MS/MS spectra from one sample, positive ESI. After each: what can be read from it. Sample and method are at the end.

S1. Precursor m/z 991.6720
Very strong	496.3393
Strong	497.3427
Medium	184.0725 [C5H15NO4P+],991.6721 [C48H101N2O14P2+ (precursor)],104.1064 [C5H14NO+],478.3289
Weak	498.3456
Call: The ion is C48H101N2O14P2+. Likely class: Glycerophospholipids. Confidence 0.98. Retention 6.6 min.

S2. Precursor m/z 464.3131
Very strong	292.2997 [C20H38N+ (C3H9O6P lost)]
Strong	310.3115,293.3014
Medium	311.3134,390.2742 [C20H41NO4P+ (C3H6O2 lost)],155.0095 [C3H8O5P+]
Weak	464.3145 [C23H47NO6P+ (precursor)],98.9850,109.1014,446.3041,123.1148,93.0726,225.0371
Call: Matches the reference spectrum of LPE O-18:2: C23H46NO6P, ion [M+H]+. Retention 6.8 min.

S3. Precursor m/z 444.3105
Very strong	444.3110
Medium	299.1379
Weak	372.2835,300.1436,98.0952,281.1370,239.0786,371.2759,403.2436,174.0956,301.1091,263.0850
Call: Not annotated. Retention 4.1 min.

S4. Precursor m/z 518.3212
Very strong	459.2477 [C21H41NaO7P+ (C3H9N lost)]
Strong	104.1065 [C5H14NO+],313.2728 [C19H37O3+],460.2506,146.9810 [C2H5NaO4P+]
Medium	184.0721,518.3212 [C24H50NNaO7P+ (precursor)],314.2758
Weak	478.3275,461.2531,216.9780,105.1093,86.0964 [C5H12N+],415.2207 [C19H37NaO6P+ (C5H13NO lost)],479.3338,240.0998
Call: [M+Na]+ of C24H50NO7P. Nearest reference: LPC 16:0; the fit is partial. Retention 6.6 min.

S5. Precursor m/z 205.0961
Very strong	118.0647 [C8H8N+ (piece *c1c[nH]c2ccccc12)],146.0593 [C9H8NO+ (C2H5NO lost)],143.0717 [C10H9N+•]
Strong	144.0798 [C10H10N+ (CH3NO2 lost)],132.0800 [C9H10N+ (piece *Cc1c[nH]c2ccccc12)],142.0636 [C10H8N+ (CH5NO2 lost)]
Medium	115.0527 [C9H7+ (C2H6N2O2 lost)],170.0599 [C11H8NO+ (H2O + NH3 lost)],117.0551,130.0642 [C9H8N+ indolylmethyl (quinolinium)],159.0908 [C10H11N2+ tryptophan immonium],188.0679,91.0550,147.0661,119.0683,160.0768,145.0859
Weak	132.0432,133.0804,131.0682,105.0706,128.0503
Call: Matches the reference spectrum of Tryptophan. Formula C11H12N2O2, ion [M+H]+, structure c1cccc2c(CC(N)C(=O)O)c[nH]c12. Retention 1.0 min.

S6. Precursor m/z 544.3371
Very strong	485.2635 [C23H43NaO7P+ (C3H9N lost)]
Strong	104.1069 [C5H14NO+],486.2671,146.9811 [C2H5NaO4P+]
Medium	339.2886 [C21H39O3+],184.0732,544.3381 [C26H52NNaO7P+ (precursor)],340.2919,504.3465,487.2690
Weak	216.9769,105.1092,505.3501,441.2368,475.2140,86.0965
Call: Ion C26H52NNaO7P+, likely [M+Na]+ of C26H52NO7P; structure open. Confidence 0.99. Retention 6.7 min.

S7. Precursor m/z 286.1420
Very strong	201.0543 [C12H9O3+ (piece *C(=O)C=CC=Cc1ccc2c(c1)OCO2)]
Strong	171.0434 [C11H7O2+ (C6H13NO lost)],135.0438 [C8H7O2+ (C9H13NO lost)],115.0543 [C9H7+ (C8H13NO3 lost)],143.0482 [C10H7O+ (C7H13NO2 lost)]
Medium	202.0581,173.0604,159.0417,286.1420 [C17H20NO3+ (precursor)]
Weak	116.0571,144.0519,151.0999,136.0491,201.0172,115.0333
Call: [M+H]+ of Piperine (C17H19NO3); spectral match. O=C(C=CC=Cc1ccc2c(c1)OCO2)N1CCCCC1. Retention 5.5 min.

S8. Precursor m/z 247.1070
Very strong	159.0909 [C10H11N2+ tryptophan immonium],146.0593 [C9H8NO+ (C4H7NO2 lost)],132.0800 [C9H10N+ (piece *Cc1c[nH]c2ccccc12)],188.0699 [C11H10NO2+ (piece *C(Cc1c[nH]c2ccccc12)C(=O)O)]
Strong	130.0642 [C9H8N+ indolylmethyl (quinolinium)],170.0594 [C11H8NO+ (C2H7NO2 lost)],118.0643 [C8H8N+ (piece *c1c[nH]c2ccccc12)],142.0648 [C10H8N+ (C3H7NO3 lost)],144.0800 [C10H10N+ (C3H5NO3 lost)]
Medium	143.0710,160.0936,160.0775,147.0624,115.0537 [C9H7+ (C4H8N2O3 lost)],117.0569,189.0733,171.0629,133.0835
Weak	131.0681,169.0772,201.1011 [C12H13N2O+ (CH2O2 lost)],158.0828
Call: Level 2: N-Acetyltryptophan | C13H14N2O3 | [M+H]+ | CC(O)=NC(Cc1c[nH]c2ccccc12)C(=O)O. Retention 3.1 min.

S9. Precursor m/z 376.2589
Very strong	376.2584 [C21H34N3O3+ (precursor)]
Strong	302.1836 [C17H24N3O2+ (C4H10O lost)],292.1999 [C16H26N3O2+ (C5H8O lost)],209.1286 [C11H17N2O2+ (C10H17NO lost)],293.1874
Medium	275.1749 [C16H23N2O2+ (C5H11NO lost)],218.1260,262.2530 [C18H32N+ (C3H2N2O3 lost)],303.1943 [C19H27O3+ (C2H7N3 lost)],358.2492 [C21H32N3O2+ (H2O lost)],210.1304,208.1436 [C11H18N3O+ (C10H16O2 lost)]
Weak	125.0680,219.1090,126.0547 [C6H8NO2+],294.1771,191.1157 [C11H15N2O+ (C10H19NO2 lost)],274.1943,219.1288,276.1790,263.2528,192.0959
Call: The ion is C21H34N3O3+. Likely class: Benzene and substituted derivatives. Confidence 0.94. Retention 5.5 min.

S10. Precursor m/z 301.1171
Very strong	241.0970 [C14H13N2O2+ (C2H4O2 lost)],226.0719 [C13H10N2O2+•],213.0996
Strong	198.0782 [C12H10N2O+•],240.0872 [C14H12N2O2+•],212.0962,255.1125 [C15H15N2O2+ (CH2O2 lost)]
Medium	225.0639 [C13H9N2O2+ (C3H8O2 lost)],214.1065,211.0845 [C13H11N2O+ (C3H6O3 lost)],197.0692 [C12H9N2O+ (C4H8O3 lost)],227.1189,229.0951 [C13H13N2O2+ (C3H4O2 lost)],184.0780,228.0944,242.0970,182.0941,239.0824,209.1075 [C14H13N2+ (C2H4O4 lost)],170.0804 [C8H12NO3+ (C8H5NO lost)],194.0847,186.0802
Call: The ion is C16H17N2O4+. Confidence 0.91. Retention 3.8 min.

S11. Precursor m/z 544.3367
Very strong	184.0723
Strong	339.2874,146.9802 [C2H5NaO4P+]
Medium	485.2618 [C23H43NaO7P+ (C3H9N lost)],104.1067 [C5H14NO+],544.3386 [C26H52NNaO7P+ (precursor)],185.0781,340.2871,486.2644
Weak	483.2501,109.1005 [C8H13+],124.9964,121.1008,528.3435,484.2455,149.1315,86.0952,107.0851,164.9916
Call: The ion is C26H52NNaO7P+. Likely class: Glycerophospholipids. Confidence 0.95. Retention 6.6 min.

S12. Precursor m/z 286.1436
Very strong	201.0536 [C12H9O3+ (piece *C(=O)C=CC=Cc1ccc2c(c1)OCO2)]
Strong	143.0487 [C10H7O+ (C7H13NO2 lost)],135.0437 [C8H7O2+ (C9H13NO lost)],115.0543 [C9H7+ (C8H13NO3 lost)],171.0449,202.0565
Medium	173.0595 [C11H9O2+ (piece *C=CC=Cc1ccc2c(c1)OCO2)],286.1465,159.0446
Weak	136.0487,151.0983,185.0945,172.0467,161.0595
Call: [M+H]+ of Piperine (C17H19NO3); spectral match. O=C(C=CC=Cc1ccc2c(c1)OCO2)N1CCCCC1. Belongs to Alkaloids and derivatives. Retention 5.5 min.

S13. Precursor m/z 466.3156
Very strong	412.2838 [C26H38NO3+ (3 H2O lost)],337.2518 [C24H33O+ (C2H11NO5 lost)],319.2408 [C24H31+ (C2H13NO6 lost)],227.1413 [C16H19O+]
Strong	209.1308 [C16H17+],213.1624 [C16H21+],199.1466 [C15H19+],338.2538,413.2870,227.1784 [C17H23+],211.1468 [C16H19+],158.0806 [C7H12NO3+ (piece *C(C)CCC(=O)NCC(=O)O)]
Medium	185.1307 [C14H17+],295.2410,223.1471 [C17H19+],225.1636 [C17H21+],159.1160 [C12H15+],241.1946 [C18H25+],147.1159 [C11H15+],320.2435,197.1331,157.1004 [C12H13+]
Call: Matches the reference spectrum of glycocholic acid. Formula C26H43NO6, ion [M+H]+, structure CC(CCC(=O)NCC(=O)O)C1CCC2C3C(O)CC4CC(O)CCC4(C)C3CC(O)C12C. No standard was run, so an isomer is possible. Retention 4.8 min.

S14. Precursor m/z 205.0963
Very strong	118.0644 [C8H8N+ (piece *c1c[nH]c2ccccc12)]
Strong	143.0717 [C10H9N+•],146.0599 [C9H8NO+ (C2H5NO lost)],144.0795 [C10H10N+ (CH3NO2 lost)],115.0533 [C9H7+ (C2H6N2O2 lost)],132.0797 [C9H10N+ (piece *Cc1c[nH]c2ccccc12)],142.0628,170.0601 [C11H8NO+ (H2O + NH3 lost)]
Medium	117.0581,188.0700 [C11H10NO2+ (NH3 lost)],130.0647 [C9H8N+ indolylmethyl (quinolinium)],147.0630,91.0542 [C7H7+ (C4H6N2O2 lost)],159.0899 [C10H11N2+ tryptophan immonium],116.0582
Weak	131.0685,160.0734,133.0809,155.0583,119.0662,144.0466,103.0531
Call: C11H12N2O2, seen as [M+H]+. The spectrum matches Tryptophan, NC(Cc1c[nH]c2ccccc12)C(=O)O (MSI level 2). Retention 1.0 min.

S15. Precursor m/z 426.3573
Very strong	426.3568 [C25H48NO4+ (precursor)],85.0279 [C4H5O2+]
Strong	144.1009 [C7H14NO2+]
Medium	367.2849,265.2540,283.1868,107.0836,135.1152 [C10H15+],86.0317
Weak	368.2837,269.1788,216.9831,145.1065,255.1633,241.1457,157.0465,297.2013,109.1011,81.0702,111.1196,161.1301,149.1288
Call: Lipid: CAR 18:1 (C25H47NO4, [M+H]+). Retention 6.9 min.

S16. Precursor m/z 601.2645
Very strong	299.1373 [C17H19N2O3+]
Strong	300.1433
Medium	285.1227 [C16H17N2O3+]
Weak	303.1350,301.1417,286.1251,243.1099,301.1204,271.1447,313.1589,582.2593
Call: The ion is C33H37N4O7+. Confidence 0.95. Retention 5.1 min.

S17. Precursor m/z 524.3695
Very strong	184.0722 [C5H15NO4P+]
Medium	104.1063 [C5H14NO+],524.3698 [C26H55NO7P+ (precursor)],185.0755
Weak	124.9988,506.3603,341.3041,258.1094
Call: lysophosphatidylcholine; LPC 18:0; C26H54NO7P; [M+H]+. Retention 7.2 min.

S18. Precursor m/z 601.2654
Very strong	299.1374 [C17H19N2O3+]
Strong	300.1431
Medium	285.1234 [C16H17N2O3+],301.1516 [C17H21N2O3+],313.1531 [C18H21N2O3+],303.1310 [C16H19N2O4+],243.1111 [C14H15N2O2+]
Weak	255.1097,582.2559,599.2805,286.1284,227.1174
Call: Ion C33H37N4O7+, likely [M+H]+ of C33H36N4O7; structure open. Likely class: Tetrapyrroles and derivatives. Confidence 0.93. Retention 5.1 min.

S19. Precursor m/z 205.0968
Very strong	118.0645 [C8H8N+ (piece *c1c[nH]c2ccccc12)],146.0585 [C9H8NO+ (C2H5NO lost)],143.0724 [C10H9N+•]
Strong	144.0786,142.0645 [C10H8N+ (CH5NO2 lost)],132.0809 [C9H10N+ (piece *Cc1c[nH]c2ccccc12)],115.0530 [C9H7+ (C2H6N2O2 lost)],117.0570 [C8H7N+•],170.0588 [C11H8NO+ (H2O + NH3 lost)],130.0641 [C9H8N+ indolylmethyl (quinolinium)]
Medium	188.0685 [C11H10NO2+ (NH3 lost)],159.0912 [C10H11N2+ tryptophan immonium],147.0622,119.0673,91.0529 [C7H7+ (C4H6N2O2 lost)]
Weak	145.0858,131.0690,160.0774,116.0546,133.0822,92.0561,144.0461
Call: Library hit: Tryptophan; C11H12N2O2; [M+H]+; NC(Cc1c[nH]c2ccccc12)C(=O)O. Retention 0.8 min.

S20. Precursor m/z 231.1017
Very strong	185.0955 [C13H13O+ (CH2O2 lost)],170.0717 [C12H10O+•]
Strong	154.0777 [C12H10+•],153.0686 [C12H9+ (C2H6O3 lost)],169.0635 [C12H9O+ (C2H6O2 lost)],158.0716 [C11H10O+•],186.0998
Medium	155.0831,142.0766 [C11H10+•],171.0756,152.0626,115.0538 [C9H7+ (C5H8O3 lost)],181.0761,141.0718,157.0656,128.0610,155.0477 [C11H7O+ (C3H8O2 lost)]
Weak	129.0681,143.0495,171.0494,143.0831,170.0336
Call: Ion C14H15O3+, likely [M+H]+ of C14H14O3; structure open. Likely class: Naphthalenes. Confidence 0.96. Retention 5.0 min.

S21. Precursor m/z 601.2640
Very strong	301.1171 [C16H17N2O4+],255.1116 [C15H15N2O2+]
Strong	285.1223 [C16H17N2O3+],301.1492 [C12H21N4O5+],300.1443 [C14H22NO6+],224.1095
Medium	299.1374 [C17H19N2O3+],256.1130,283.1037,302.1170 [C20H16NO2+],286.1273,411.1519 [C22H23N2O6+ (C11H14N2O lost)],227.1188,284.1271 [C17H18NO3+],267.1059 [C11H15N4O4+],351.1350 [C25H19O2+],302.1609,393.1418 [C22H21N2O5+],257.1204,601.2631 [C33H37N4O7+ (precursor)],320.1223 [C15H18N3O5+],120.0851
Call: Ion C33H37N4O7+, likely [M+H]+ of C33H36N4O7; structure open. Likely class: Tetrapyrroles and derivatives. Confidence 0.95. Retention 3.8 min.

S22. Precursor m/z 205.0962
Very strong	118.0642 [C8H8N+ (piece *c1c[nH]c2ccccc12)],146.0591 [C9H8NO+ (C2H5NO lost)],143.0718 [C10H9N+•]
Strong	144.0794 [C10H10N+ (CH3NO2 lost)],132.0800 [C9H10N+ (piece *Cc1c[nH]c2ccccc12)],115.0535 [C9H7+ (C2H6N2O2 lost)],142.0644 [C10H8N+ (CH5NO2 lost)],130.0640 [C9H8N+ indolylmethyl (quinolinium)]
Medium	117.0574 [C8H7N+•],170.0583 [C11H8NO+ (H2O + NH3 lost)],159.0902 [C10H11N2+ tryptophan immonium],119.0672,91.0541 [C7H7+ (C4H6N2O2 lost)],147.0617,188.0690 [C11H10NO2+ (NH3 lost)]
Weak	116.0574,145.0819,133.0833,160.0759,155.0607,171.0629,131.0704
Call: Putatively Tryptophan (C11H12N2O2, [M+H]+): NC(Cc1c[nH]c2ccccc12)C(=O)O. (Indoles and derivatives). Retention 0.9 min.

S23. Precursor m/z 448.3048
Very strong	309.2566 [C23H33+ (C3H9NO5 lost)]
Strong	355.2620 [C24H35O2+ (C2H7NO3 lost)],145.1002 [C11H13+],337.2509 [C24H33O+ (C2H9NO4 lost)],310.2613
Medium	199.1478 [C15H19+],215.1794 [C16H23+],149.1324 [C11H17+],213.1646,201.1635 [C15H21+],227.1787 [C17H23+],159.1160 [C12H15+],319.2404 [C24H31+ (C2H11NO5 lost)],356.2641,147.1150,338.2562,259.1684 [C17H23O2+ (C9H19NO3 lost)],161.1318 [C12H17+],227.1418 [C16H19O+],245.1539 [C16H21O2+],185.1318 [C14H17+],211.1491
Call: The ion is C26H42NO5+. Likely class: Steroids and steroid derivatives. Confidence 1.00. Retention 5.1 min.

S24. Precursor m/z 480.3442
Very strong	184.0728 [C5H15NO4P+],104.1066 [C5H14NO+]
Strong	480.3433 [C24H51NO6P+ (precursor)],124.9990 [C2H6O4P+],181.0259 [C5H10O5P+],240.0987 [C8H19NO5P+]
Medium	86.0962 [C5H12N+],185.0767
Weak	166.0623,241.1035,105.1104
Call: The ion is C24H51NO6P+. Likely class: Glycerophospholipids. Confidence 1.00. Retention 6.8 min.

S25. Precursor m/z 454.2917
Very strong	313.2715 [C19H37O3+ (C2H8NO4P lost)]
Strong	314.2783
Medium	282.2749,173.0222
Weak	239.2372,155.0102,95.0851,98.9807,283.2744,111.1161,123.1139,104.0792
Call: Fragments are those of a lysophosphatidylethanolamine. Mass fits LPE 16:0, C21H44NO7P, as [M+H]+. Retention 6.4 min.

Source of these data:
Sample origin: Homo sapiens
Instrument: maXis
Material: plasma
Data set: S aureus infection biomarkers
Tags: GNPS, Metabolomics, plasma, human
Accession: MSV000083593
